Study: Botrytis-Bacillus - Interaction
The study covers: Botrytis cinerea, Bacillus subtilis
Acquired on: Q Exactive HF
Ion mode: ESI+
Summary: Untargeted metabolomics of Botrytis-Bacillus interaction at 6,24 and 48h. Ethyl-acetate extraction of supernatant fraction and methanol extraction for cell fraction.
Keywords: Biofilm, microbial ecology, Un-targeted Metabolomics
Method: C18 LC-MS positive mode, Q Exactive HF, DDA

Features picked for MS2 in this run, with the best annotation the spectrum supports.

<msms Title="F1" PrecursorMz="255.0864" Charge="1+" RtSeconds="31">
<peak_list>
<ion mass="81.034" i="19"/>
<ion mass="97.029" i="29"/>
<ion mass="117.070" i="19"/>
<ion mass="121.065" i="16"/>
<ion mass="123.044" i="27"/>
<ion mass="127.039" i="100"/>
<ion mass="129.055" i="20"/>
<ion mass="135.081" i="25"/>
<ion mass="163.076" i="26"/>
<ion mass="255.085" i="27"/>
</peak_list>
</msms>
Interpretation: The ion is C12H15O6+. Estimated probability 0.99.
Fragment ions: 81.034: C5H5O+ | 97.029: C5H5O2+ | 117.070: C9H9+ | 121.065: C8H9O+ | 123.044: C7H7O2+ | 127.039: C6H7O3+ | 129.055: C6H9O3+ | 135.081: C9H11O+ | 163.076: C10H11O2+ | 255.085: precursor

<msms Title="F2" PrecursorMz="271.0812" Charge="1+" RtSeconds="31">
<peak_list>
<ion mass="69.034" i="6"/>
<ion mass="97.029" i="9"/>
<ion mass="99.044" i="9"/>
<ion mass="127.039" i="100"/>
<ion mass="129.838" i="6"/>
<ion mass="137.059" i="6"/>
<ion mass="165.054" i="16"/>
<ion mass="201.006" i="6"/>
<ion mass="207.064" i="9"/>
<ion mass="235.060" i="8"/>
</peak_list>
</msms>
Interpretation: The ion is C12H15O7+. Estimated probability 1.00.
Fragment ions: 69.034: C4H5O+ | 97.029: C5H5O2+ | 99.044: C5H7O2+ | 127.039: C6H7O3+ | 165.054: C9H9O3+ | 235.060: C12H11O5+

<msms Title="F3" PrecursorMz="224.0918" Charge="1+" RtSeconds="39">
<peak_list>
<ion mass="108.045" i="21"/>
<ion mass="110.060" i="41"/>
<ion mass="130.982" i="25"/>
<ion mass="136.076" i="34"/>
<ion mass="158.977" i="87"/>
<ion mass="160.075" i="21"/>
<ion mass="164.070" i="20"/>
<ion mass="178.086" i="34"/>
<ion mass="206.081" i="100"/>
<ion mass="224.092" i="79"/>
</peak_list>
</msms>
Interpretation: The ion is C11H14NO4+. Estimated probability 0.98.
Fragment ions: 108.045: C6H6NO+ | 110.060: C6H8NO+ | 136.076: C8H10NO+ | 164.070: C9H10NO2+ | 178.086: C10H12NO2+ | 206.081: C11H12NO3+ | 224.092: precursor

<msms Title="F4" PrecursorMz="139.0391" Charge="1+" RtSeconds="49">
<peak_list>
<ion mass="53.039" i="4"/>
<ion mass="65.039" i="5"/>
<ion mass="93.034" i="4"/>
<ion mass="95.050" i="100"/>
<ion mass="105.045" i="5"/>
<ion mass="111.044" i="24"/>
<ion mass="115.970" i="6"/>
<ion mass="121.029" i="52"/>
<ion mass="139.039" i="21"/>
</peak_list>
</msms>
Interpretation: C7H7O3+; most likely C7H6O3 as [M+H]+. No structure assigned. Class: Benzene and substituted derivatives. Estimated probability 0.97.
Fragment ions: 53.039: C4H5+ | 65.039: C5H5+ | 93.034: C6H5O+ | 95.050: C6H7O+ | 111.044: C6H7O2+ | 121.029: C7H5O2+ | 139.039: precursor
Candidates for C7H6O3 [M+H]+, with the chance of each: 4-Hydroxybenzoic acid, O=C(O)c1ccc(O)cc1 (40%) | 3-hydroxybenzoic acid, O=C(O)c1cccc(O)c1 (12%) | Salicylic acid, O=C(O)c1ccccc1O (3%) | other (45%)

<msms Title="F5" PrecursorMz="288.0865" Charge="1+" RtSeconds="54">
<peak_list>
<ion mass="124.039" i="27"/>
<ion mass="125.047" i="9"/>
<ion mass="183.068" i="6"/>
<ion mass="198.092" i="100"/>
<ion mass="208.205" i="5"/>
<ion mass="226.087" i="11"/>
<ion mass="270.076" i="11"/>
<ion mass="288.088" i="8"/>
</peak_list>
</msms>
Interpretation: C15H14NO5+; most likely C15H13NO5 as [M+H]+. No structure assigned. Estimated probability 0.88.
Fragment ions: 124.039: C6H6NO2+ | 198.092: C13H12NO+ | 226.087: C14H12NO2+ | 288.088: precursor

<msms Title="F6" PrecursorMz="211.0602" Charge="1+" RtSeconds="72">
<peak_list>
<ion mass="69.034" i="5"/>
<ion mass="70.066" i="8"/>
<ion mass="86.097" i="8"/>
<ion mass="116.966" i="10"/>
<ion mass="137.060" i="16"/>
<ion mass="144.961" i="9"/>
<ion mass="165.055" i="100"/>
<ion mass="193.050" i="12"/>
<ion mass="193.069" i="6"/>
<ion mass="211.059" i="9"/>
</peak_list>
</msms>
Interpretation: C10H11O5+; most likely C10H10O5 as [M+H]+. No structure assigned. Estimated probability 0.93.
Fragment ions: 69.034: C4H5O+ | 137.060: C8H9O2+ | 165.055: C9H9O3+ | 193.050: C10H9O4+ | 211.059: precursor

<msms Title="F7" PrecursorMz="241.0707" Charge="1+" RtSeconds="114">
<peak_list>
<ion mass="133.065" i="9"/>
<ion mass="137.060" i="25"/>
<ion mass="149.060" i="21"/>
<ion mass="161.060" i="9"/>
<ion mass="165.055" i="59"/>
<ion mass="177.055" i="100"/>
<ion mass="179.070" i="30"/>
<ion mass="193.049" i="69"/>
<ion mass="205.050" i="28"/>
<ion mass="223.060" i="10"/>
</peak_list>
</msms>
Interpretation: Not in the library, but it fragments like Asperochrin F (CC1OC(=O)c2c(ccc(O)c2O)C1O) offset by +30.0106 = +CH2O. So [M+H]+ of C11H12O6. The link is tentative.
Fragment ions: 137.060: C8H9O2+ | 149.060: C9H9O2+ | 165.055: C9H9O3+ | 177.055: C10H9O3+ | 193.049: C10H9O4+ | 205.050: C11H9O4+ | 223.060: C11H11O5+

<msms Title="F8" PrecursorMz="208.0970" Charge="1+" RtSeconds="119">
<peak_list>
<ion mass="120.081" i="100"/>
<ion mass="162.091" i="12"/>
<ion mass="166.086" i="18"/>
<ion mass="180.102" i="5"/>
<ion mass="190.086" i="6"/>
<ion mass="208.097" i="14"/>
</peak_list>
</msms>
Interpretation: Level 2: N-acetylphenylalanine | C11H13NO3 | [M+H]+ | CC(=O)NC(Cc1ccccc1)C(=O)O. Compound class: Organic acids and derivatives / Carboxylic acids and derivatives.
Fragment ions: 120.081: C8H10N+ phenylalanine immonium | 162.091: C10H12NO+ | 166.086: C9H12NO2+ | 208.097: precursor

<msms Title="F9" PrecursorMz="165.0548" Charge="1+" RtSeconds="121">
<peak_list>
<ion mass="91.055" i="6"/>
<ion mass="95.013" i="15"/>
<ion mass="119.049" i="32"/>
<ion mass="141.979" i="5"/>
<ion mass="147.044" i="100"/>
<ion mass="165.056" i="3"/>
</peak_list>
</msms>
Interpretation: The ion is C9H9O3+. Class: Cinnamic acids and derivatives. Estimated probability 1.00.
Fragment ions: 91.055: C7H7+ | 95.013: C5H3O2+ | 119.049: C8H7O+ | 147.044: C9H7O2+ | 165.056: precursor

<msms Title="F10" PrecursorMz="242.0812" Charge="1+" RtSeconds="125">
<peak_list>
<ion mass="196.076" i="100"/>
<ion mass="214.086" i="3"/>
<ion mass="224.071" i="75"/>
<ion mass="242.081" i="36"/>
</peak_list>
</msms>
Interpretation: C14H12NO3+; most likely C14H11NO3 as [M+H]+. No structure assigned. Estimated probability 0.92.
Fragment ions: 196.076: C13H10NO+ | 224.071: C14H10NO2+ | 242.081: precursor
Candidates for C14H11NO3 [M+H]+, with the chance of each: 4-[(2-Hydroxy-benzylidene)-amino]-benzoic acid, O=C(O)c1ccc(N=Cc2ccccc2O)cc1 (13%) | other (87%)

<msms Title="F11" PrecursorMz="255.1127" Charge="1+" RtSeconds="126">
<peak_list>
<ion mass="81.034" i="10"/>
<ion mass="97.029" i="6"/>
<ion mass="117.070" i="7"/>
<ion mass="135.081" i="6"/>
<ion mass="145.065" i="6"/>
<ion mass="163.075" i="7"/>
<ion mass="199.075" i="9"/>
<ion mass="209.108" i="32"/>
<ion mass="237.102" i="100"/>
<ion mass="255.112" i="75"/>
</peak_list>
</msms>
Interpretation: C15H15N2O2+; most likely C15H14N2O2 as [M+H]+. No structure assigned. Estimated probability 0.86.
Fragment ions: 81.034: C5H5O+ | 97.029: C5H5O2+ | 117.070: C9H9+ | 135.081: C9H11O+ | 145.065: C10H9O+ | 163.075: C10H11O2+ | 199.075: C13H11O2+ | 209.108: C14H13N2+ | 237.102: C15H13N2O+ | 255.112: precursor
Candidates for C15H14N2O2 [M+H]+, with the chance of each: Oxopropaline G, Cc1cnc(C(=O)CCO)c2[nH]c3ccccc3c12 (9%) | O=C(O)CCCc1nccc2c1[nH]c1ccccc12 (in silico) (6%) | 3-benzo[g]quinoxalin-3-ylpropane-1,2-diol, OCC(O)Cc1cnc2cc3ccccc3cc2n1 (4%) | Cc1cc(CO)[nH]c1C=C1C(=O)Nc2ccccc21 (3%) | CC(O)c1cccc2nc3c(CO)cccc3nc12 (in silico) (3%) | other (75%)

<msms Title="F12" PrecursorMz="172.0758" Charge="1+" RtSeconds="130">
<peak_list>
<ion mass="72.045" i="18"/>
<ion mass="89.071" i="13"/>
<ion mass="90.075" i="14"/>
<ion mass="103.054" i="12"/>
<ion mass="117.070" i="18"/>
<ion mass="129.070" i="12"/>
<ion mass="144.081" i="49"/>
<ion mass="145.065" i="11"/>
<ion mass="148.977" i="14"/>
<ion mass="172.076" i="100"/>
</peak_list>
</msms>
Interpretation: The ion is C11H10NO+. Estimated probability 1.00.
Fragment ions: 72.045: C3H6NO+ | 103.054: C8H7+ | 117.070: C9H9+ | 129.070: C10H9+ | 144.081: C10H10N+ | 145.065: C10H9O+ | 172.076: precursor
Candidates for C11H11NO2 [M+H-H2O]+, with the chance of each: Phensuximide, CN1C(=O)CC(c2ccccc2)C1=O (10%) | other (90%)

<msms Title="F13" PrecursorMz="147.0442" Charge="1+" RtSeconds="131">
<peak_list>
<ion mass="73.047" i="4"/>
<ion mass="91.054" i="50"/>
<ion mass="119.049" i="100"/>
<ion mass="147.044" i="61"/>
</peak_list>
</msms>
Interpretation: The ion is C9H7O2+. Estimated probability 1.00.
Fragment ions: 91.054: C7H7+ | 119.049: C8H7O+ | 147.044: precursor

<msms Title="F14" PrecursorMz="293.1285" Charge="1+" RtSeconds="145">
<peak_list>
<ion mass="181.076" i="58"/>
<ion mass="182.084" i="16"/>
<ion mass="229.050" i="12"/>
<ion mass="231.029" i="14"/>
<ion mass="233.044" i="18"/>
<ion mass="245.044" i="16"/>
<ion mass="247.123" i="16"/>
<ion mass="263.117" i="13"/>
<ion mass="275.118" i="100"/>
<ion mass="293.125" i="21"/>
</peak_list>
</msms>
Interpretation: The ion is C18H17N2O2+. Estimated probability 1.00.
Fragment ions: 181.076: C12H9N2+ | 182.084: C12H10N2+• | 247.123: C17H15N2+ | 275.118: C18H15N2O+

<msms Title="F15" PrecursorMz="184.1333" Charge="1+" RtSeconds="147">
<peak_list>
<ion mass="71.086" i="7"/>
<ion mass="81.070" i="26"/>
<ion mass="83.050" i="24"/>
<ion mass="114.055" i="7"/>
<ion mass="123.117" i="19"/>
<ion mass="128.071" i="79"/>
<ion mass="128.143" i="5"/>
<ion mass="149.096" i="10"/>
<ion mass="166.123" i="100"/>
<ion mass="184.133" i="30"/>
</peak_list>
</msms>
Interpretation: C10H18NO2+; most likely C10H17NO2 as [M+H]+. No structure assigned. Estimated probability 0.86.
Fragment ions: 71.086: C5H11+ | 81.070: C6H9+ | 83.050: C5H7O+ | 114.055: C5H8NO2+ | 123.117: C9H15+ | 128.071: C6H10NO2+ | 128.143: C8H18N+ | 149.096: C10H13O+ | 166.123: C10H16NO+ | 184.133: precursor

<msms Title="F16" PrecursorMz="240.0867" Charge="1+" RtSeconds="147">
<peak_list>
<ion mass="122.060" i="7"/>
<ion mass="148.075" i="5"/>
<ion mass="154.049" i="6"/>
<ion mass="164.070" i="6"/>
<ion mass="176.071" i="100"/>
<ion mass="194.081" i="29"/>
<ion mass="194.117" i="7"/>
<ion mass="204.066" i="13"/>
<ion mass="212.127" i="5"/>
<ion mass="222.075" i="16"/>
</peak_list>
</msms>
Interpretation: C11H14NO5+; most likely C11H13NO5 as [M+H]+. No structure assigned. Estimated probability 0.97.
Fragment ions: 122.060: C7H8NO+ | 164.070: C9H10NO2+ | 176.071: C10H10NO2+ | 194.081: C10H12NO3+ | 204.066: C11H10NO3+

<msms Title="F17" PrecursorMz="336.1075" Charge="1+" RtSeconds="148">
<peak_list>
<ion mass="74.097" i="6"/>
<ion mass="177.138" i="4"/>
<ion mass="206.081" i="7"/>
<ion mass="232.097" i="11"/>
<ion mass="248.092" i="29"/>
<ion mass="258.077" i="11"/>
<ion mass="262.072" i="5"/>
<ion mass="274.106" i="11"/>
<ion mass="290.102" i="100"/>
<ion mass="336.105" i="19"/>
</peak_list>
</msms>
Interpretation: C16H18NO7+; most likely C16H17NO7 as [M+H]+. No structure assigned. Estimated probability 0.96.
Fragment ions: 74.097: C4H12N+ | 206.081: C11H12NO3+ | 232.097: C13H14NO3+ | 248.092: C13H14NO4+ | 258.077: C14H12NO4+ | 262.072: C13H12NO5+ | 290.102: C15H16NO5+ | 336.105: precursor
Candidates for C16H17NO7 [M+H]+, with the chance of each: Salfredin A7, CC(C(=O)O)C1Cc2c(cc3c(c2O)CN(C(C)C(=O)O)C3=O)O1 (19%) | other (81%)

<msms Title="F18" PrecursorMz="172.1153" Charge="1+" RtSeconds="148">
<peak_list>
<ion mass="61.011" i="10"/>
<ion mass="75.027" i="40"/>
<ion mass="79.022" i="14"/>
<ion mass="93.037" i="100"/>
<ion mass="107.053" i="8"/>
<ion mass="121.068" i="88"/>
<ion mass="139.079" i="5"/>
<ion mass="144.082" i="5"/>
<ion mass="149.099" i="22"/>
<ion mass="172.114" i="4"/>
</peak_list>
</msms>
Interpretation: Unassigned.

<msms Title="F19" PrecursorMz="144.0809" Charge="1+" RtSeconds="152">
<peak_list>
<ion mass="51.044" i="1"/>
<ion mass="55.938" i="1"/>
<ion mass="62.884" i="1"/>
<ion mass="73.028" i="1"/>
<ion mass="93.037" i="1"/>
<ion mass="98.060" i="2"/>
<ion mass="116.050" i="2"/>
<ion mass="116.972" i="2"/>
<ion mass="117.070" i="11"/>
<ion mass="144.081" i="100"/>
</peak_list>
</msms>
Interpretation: The ion is C10H10N+. Estimated probability 1.00.
Fragment ions: 116.050: C8H6N+ | 117.070: C9H9+ | 144.081: precursor

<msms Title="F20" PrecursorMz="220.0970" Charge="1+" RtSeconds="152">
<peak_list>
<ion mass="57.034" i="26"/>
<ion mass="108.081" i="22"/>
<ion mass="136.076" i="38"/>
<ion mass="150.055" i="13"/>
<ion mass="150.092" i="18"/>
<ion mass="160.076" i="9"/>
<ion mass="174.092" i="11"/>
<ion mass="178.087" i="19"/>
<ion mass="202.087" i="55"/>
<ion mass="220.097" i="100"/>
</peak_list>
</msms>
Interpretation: The ion is C12H14NO3+. Estimated probability 1.00.
Fragment ions: 57.034: C3H5O+ | 108.081: C7H10N+ | 136.076: C8H10NO+ | 150.055: C8H8NO2+ | 150.092: C9H12NO+ | 160.076: C10H10NO+ | 174.092: C11H12NO+ | 178.087: C10H12NO2+ | 202.087: C12H12NO2+ | 220.097: precursor

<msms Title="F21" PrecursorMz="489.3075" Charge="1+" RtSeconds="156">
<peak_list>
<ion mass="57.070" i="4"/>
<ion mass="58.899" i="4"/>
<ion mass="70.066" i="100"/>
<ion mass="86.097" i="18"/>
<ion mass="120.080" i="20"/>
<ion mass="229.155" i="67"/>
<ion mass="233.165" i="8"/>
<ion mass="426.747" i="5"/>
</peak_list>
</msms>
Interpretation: C26H41N4O5+; most likely C26H40N4O5 as [M+H]+. No structure assigned. Class: Polypeptides. Estimated probability 0.91.
Fragment ions: 57.070: C4H9+ | 70.066: C4H8N+ | 86.097: C5H12N+ | 120.080: C8H10N+ | 229.155: C11H21N2O3+ | 233.165: C14H21N2O+

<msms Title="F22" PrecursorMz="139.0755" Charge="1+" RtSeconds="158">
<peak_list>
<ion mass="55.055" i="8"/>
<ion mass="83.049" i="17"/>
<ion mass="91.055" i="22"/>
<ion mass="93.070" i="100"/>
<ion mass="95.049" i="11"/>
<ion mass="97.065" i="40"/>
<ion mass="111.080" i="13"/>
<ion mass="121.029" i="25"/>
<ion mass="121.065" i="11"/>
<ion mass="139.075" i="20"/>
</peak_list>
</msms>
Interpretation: C8H11O2+; most likely C8H10O2 as [M+H]+. No structure assigned. Estimated probability 0.93.
Fragment ions: 55.055: C4H7+ | 83.049: C5H7O+ | 91.055: C7H7+ | 93.070: C7H9+ | 95.049: C6H7O+ | 97.065: C6H9O+ | 111.080: C7H11O+ | 121.065: C8H9O+ | 139.075: precursor

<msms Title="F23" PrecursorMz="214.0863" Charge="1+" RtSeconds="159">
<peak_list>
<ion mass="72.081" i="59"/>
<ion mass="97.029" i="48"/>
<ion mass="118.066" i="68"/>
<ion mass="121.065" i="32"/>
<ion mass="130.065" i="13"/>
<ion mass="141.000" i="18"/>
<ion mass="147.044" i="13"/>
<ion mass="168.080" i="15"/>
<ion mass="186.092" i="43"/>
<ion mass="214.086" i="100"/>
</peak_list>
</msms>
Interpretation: The ion is C13H12NO2+. Possibly formed in the source. Estimated probability 0.99.
Fragment ions: 97.029: C5H5O2+ | 118.066: C8H8N+ | 121.065: C8H9O+ | 130.065: C9H8N+ | 147.044: C9H7O2+ | 186.092: C12H12NO+ | 214.086: precursor

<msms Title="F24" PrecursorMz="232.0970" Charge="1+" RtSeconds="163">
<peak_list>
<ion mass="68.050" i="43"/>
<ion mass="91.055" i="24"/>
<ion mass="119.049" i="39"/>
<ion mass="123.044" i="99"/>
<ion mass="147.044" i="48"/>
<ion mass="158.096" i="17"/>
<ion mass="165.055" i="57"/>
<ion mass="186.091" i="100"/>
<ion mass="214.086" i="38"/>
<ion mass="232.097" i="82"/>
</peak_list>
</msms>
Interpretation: The ion is C13H14NO3+. Possibly formed in the source. Estimated probability 1.00.
Fragment ions: 68.050: C4H6N+ | 91.055: C7H7+ | 119.049: C8H7O+ | 123.044: C7H7O2+ | 147.044: C9H7O2+ | 158.096: C11H12N+ | 165.055: C9H9O3+ | 186.091: C12H12NO+ | 214.086: C13H12NO2+ | 232.097: precursor

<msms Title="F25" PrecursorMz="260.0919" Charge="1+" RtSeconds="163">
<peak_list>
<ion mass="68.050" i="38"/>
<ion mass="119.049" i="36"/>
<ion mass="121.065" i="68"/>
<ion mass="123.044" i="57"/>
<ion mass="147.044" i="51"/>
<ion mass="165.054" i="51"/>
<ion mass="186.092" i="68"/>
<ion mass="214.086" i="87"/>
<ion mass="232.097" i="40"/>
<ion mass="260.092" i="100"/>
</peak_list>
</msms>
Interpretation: C14H14NO4+; most likely C14H13NO4 as [M+H]+. No structure assigned. Estimated probability 0.93.
Fragment ions: 68.050: C4H6N+ | 119.049: C8H7O+ | 121.065: C8H9O+ | 123.044: C7H7O2+ | 147.044: C9H7O2+ | 165.054: C9H9O3+ | 186.092: C12H12NO+ | 214.086: C13H12NO2+ | 232.097: C13H14NO3+ | 260.092: precursor
Candidates for C14H13NO4 [M+H]+, with the chance of each: O=Cc1cccn1C(Cc1ccc(O)cc1)C(=O)O (in silico) (19%) | other (81%)

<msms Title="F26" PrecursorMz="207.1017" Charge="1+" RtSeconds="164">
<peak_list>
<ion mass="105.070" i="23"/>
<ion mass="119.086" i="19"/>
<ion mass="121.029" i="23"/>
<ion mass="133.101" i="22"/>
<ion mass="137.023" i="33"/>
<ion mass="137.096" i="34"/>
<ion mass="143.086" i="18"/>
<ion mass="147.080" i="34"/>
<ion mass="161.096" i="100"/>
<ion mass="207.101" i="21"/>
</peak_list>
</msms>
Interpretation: The ion is C12H15O3+. Estimated probability 1.00.
Fragment ions: 105.070: C8H9+ | 119.086: C9H11+ | 121.029: C7H5O2+ | 133.101: C10H13+ | 137.023: C7H5O3+ | 137.096: C9H13O+ | 143.086: C11H11+ | 147.080: C10H11O+ | 161.096: C11H13O+ | 207.101: precursor

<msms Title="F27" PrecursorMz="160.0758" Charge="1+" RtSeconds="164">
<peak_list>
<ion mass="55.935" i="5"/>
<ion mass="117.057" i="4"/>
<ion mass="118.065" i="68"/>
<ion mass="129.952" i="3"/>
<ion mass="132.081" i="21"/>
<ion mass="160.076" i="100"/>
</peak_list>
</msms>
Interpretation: C10H10NO+; most likely C10H9NO as [M+H]+. No structure assigned. Class: Indoles and derivatives. Estimated probability 0.92.
Fragment ions: 118.065: C8H8N+ | 132.081: C9H10N+ | 160.076: precursor
Candidates for C10H9NO [M+H]+, with the chance of each: Indole-3-acetaldehyde, O=CCc1c[nH]c2ccccc12 (28%) | other (72%)

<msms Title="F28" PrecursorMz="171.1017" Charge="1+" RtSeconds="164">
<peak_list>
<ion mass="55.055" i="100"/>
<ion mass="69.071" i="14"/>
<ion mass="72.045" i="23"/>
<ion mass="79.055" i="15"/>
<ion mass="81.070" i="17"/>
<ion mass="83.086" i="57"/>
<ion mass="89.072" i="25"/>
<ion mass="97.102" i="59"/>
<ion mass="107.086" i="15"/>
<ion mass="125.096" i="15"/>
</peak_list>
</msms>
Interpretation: The ion is C9H15O3+. Class: Lactones. Estimated probability 1.00.
Fragment ions: 55.055: C4H7+ | 69.071: C5H9+ | 79.055: C6H7+ | 81.070: C6H9+ | 83.086: C6H11+ | 97.102: C7H13+ | 107.086: C8H11+ | 125.096: C8H13O+

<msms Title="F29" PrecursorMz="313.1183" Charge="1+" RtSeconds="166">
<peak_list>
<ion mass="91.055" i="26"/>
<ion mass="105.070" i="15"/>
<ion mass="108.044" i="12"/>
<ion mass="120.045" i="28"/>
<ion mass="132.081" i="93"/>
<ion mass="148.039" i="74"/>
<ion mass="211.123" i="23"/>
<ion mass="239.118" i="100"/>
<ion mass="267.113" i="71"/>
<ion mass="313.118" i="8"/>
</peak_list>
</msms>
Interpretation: C17H17N2O4+; most likely C17H16N2O4 as [M+H]+. No structure assigned. Estimated probability 0.87.
Fragment ions: 91.055: C7H7+ | 105.070: C8H9+ | 108.044: C6H6NO+ | 120.045: C7H6NO+ | 132.081: C9H10N+ | 148.039: C8H6NO2+ | 211.123: C14H15N2+ | 239.118: C15H15N2O+ | 267.113: C16H15N2O2+ | 313.118: precursor

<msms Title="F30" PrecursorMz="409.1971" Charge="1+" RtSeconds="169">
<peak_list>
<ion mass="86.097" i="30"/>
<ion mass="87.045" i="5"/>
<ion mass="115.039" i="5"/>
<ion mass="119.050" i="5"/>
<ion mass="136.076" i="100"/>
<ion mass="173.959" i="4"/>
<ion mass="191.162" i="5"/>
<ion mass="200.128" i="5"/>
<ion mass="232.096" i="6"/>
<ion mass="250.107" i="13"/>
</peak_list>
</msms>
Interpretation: C20H29N2O7+; most likely C20H28N2O7 as [M+H]+. No structure assigned. Class: Carboxylic acids and derivatives. Estimated probability 0.98.
Fragment ions: 86.097: C5H12N+ | 87.045: C4H7O2+ | 115.039: C5H7O3+ | 119.050: C8H7O+ | 136.076: C8H10NO+ | 200.128: C10H18NO3+

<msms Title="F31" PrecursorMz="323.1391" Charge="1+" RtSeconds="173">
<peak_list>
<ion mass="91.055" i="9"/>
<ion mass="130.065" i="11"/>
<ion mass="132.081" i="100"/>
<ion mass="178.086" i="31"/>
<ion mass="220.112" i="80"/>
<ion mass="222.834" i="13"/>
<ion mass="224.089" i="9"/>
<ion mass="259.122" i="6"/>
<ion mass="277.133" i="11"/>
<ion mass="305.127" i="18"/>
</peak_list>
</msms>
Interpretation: C19H19N2O3+; most likely C19H18N2O3 as [M+H]+. No structure assigned. Estimated probability 0.90.
Fragment ions: 91.055: C7H7+ | 130.065: C9H8N+ | 132.081: C9H10N+ | 178.086: C10H12NO2+ | 220.112: C16H14N+ | 277.133: C18H17N2O+
Candidates for C19H18N2O3 [M+H]+, with the chance of each: O=C(CNC(Cc1ccccc1)C(=O)O)c1c[nH]c2ccccc12 (in silico) (19%) | other (81%)

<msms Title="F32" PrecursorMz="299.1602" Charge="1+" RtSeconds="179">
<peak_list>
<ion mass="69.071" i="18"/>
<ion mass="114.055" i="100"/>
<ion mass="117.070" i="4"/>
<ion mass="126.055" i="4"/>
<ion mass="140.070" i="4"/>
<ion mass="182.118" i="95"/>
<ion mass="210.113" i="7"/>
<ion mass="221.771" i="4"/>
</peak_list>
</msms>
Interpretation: Best ion formula, uncertain: C14H23N2O5+. Class: Carboxylic acids and derivatives. Estimated probability 0.66.
Fragment ions: 69.071: C5H9+ | 114.055: C5H8NO2+ | 117.070: C9H9+ | 182.118: C10H16NO2+ | 210.113: C11H16NO3+

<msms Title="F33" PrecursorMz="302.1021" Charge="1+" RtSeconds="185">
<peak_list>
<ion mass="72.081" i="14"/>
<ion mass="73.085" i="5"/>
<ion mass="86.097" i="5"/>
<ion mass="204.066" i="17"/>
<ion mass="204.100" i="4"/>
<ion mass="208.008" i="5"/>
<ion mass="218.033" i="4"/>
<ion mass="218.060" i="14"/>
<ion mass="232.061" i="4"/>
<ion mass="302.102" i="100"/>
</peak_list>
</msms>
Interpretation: The ion is C16H16NO5+. Another ion of the same compound would help confirm this. Estimated probability 0.91.
Fragment ions: 72.081: C4H10N+ | 204.066: C11H10NO3+ | 218.060: C15H8NO+ | 232.061: C12H10NO4+ | 302.102: precursor

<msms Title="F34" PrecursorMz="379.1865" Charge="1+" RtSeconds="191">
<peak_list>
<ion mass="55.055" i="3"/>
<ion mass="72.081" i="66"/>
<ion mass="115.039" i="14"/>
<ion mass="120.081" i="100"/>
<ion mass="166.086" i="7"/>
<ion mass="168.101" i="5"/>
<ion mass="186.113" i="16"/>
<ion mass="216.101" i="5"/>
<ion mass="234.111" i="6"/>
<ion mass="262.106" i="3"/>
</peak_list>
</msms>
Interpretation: C19H27N2O6+; most likely C19H26N2O6 as [M+H]+. No structure assigned. Class: Carboxylic acids and derivatives. Estimated probability 0.99.
Fragment ions: 72.081: C4H10N+ | 115.039: C5H7O3+ | 120.081: C8H10N+ | 166.086: C9H12NO2+ | 186.113: C9H16NO3+
Candidates for C19H26N2O6 [M+H]+, with the chance of each: CC(C)C(NC(=O)C(Cc1ccccc1)NC(=O)CCCC(=O)O)C(=O)O (in silico) (12%) | other (88%)

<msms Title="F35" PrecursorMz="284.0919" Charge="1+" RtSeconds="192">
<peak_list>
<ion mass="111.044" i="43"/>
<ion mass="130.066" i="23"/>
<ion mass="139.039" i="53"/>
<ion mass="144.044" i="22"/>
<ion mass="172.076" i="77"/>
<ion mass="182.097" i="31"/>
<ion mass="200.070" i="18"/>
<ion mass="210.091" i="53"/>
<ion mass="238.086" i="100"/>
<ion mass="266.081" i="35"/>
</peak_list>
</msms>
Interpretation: C16H14NO4+; most likely C16H13NO4 as [M+H]+. No structure assigned. Class: Indoles and derivatives. Estimated probability 0.95.
Fragment ions: 111.044: C6H7O2+ | 130.066: C9H8N+ | 139.039: C7H7O3+ | 144.044: C9H6NO+ | 172.076: C11H10NO+ | 182.097: C13H12N+ | 210.091: C14H12NO+ | 238.086: C15H12NO2+

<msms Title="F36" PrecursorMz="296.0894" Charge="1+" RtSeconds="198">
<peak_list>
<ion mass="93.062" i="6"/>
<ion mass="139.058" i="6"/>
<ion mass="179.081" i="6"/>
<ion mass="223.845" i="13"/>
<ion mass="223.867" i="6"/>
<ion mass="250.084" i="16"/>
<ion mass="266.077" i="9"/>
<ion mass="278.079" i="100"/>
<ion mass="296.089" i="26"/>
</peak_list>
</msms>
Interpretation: The ion is C15H15NNaO4+. Another ion of the same compound would help confirm this. Estimated probability 0.98.
Fragment ions: 250.084: C14H13NNaO2+ | 278.079: C15H13NNaO3+ | 296.089: precursor

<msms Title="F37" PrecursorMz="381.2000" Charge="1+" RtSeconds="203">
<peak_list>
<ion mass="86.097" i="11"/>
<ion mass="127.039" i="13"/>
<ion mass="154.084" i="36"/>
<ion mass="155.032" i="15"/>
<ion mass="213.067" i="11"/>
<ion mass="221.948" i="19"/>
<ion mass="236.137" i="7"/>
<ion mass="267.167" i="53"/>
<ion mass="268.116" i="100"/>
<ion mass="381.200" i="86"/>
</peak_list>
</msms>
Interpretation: C17H30N2NaO6+; most likely C17H30N2O6 as [M+Na]+. No structure assigned. Class: Carboxylic acids and derivatives. Estimated probability 0.96.
Fragment ions: 86.097: C5H12N+ | 127.039: C6H7O3+ | 154.084: C6H13NNaO2+ | 155.032: C5H8NaO4+ | 268.116: C11H19NNaO5+ | 381.200: precursor
Candidates for C17H30N2O6 [M+Na]+, with the chance of each: CC(C)CC(NC(=O)C(CC(C)C)NC(=O)CCCC(=O)O)C(=O)O (in silico) (14%) | CCC(C)C(NC(=O)C(CC(C)C)NC(=O)CCCC(=O)O)C(=O)O (in silico) (3%) | other (83%)

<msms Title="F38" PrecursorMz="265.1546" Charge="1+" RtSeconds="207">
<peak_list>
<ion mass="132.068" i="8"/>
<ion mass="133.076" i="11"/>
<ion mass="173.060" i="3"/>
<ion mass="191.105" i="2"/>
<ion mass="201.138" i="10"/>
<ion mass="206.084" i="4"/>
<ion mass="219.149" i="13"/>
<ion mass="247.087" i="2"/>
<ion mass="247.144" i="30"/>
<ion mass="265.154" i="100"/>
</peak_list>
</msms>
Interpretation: C14H21N2O3+; most likely C14H20N2O3 as [M+H]+. No structure assigned. Estimated probability 0.90.
Fragment ions: 132.068: C8H8N2+• | 133.076: C8H9N2+ | 173.060: C11H9O2+ | 201.138: C13H17N2+ | 219.149: C13H19N2O+ | 247.144: C14H19N2O2+ | 265.154: precursor
